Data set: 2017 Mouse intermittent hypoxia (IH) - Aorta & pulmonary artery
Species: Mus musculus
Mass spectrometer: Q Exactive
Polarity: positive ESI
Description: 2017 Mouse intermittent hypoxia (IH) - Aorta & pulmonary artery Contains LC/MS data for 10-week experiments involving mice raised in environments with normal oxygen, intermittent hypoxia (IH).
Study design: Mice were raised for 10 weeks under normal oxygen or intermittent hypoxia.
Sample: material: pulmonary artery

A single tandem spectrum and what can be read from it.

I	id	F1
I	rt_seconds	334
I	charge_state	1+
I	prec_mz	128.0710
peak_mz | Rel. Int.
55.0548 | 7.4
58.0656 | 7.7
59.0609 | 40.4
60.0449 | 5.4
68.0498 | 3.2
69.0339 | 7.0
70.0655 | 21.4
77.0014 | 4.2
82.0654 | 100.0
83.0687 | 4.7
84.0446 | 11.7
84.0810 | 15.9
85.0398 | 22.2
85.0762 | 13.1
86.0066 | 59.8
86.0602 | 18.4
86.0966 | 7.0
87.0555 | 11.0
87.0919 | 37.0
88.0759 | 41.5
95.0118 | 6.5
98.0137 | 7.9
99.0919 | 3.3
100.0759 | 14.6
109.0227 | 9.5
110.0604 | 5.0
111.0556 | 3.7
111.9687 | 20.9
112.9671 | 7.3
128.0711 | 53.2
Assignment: The ion is C6H10NO2+. (p = 0.97).
Assigned peaks: 55.0548 C4H7+ | 58.0656 C3H8N+ | 60.0449 C2H6NO+ | 69.0339 C4H5O+ | 70.0655 C4H8N+ | 82.0654 C5H8N+ | 84.0446 C4H6NO+ | 84.0810 C5H10N+ | 86.0602 C4H8NO+ | 100.0759 C5H10NO+ | 110.0604 C6H8NO+ | 128.0711 C6H10NO2+ precursor
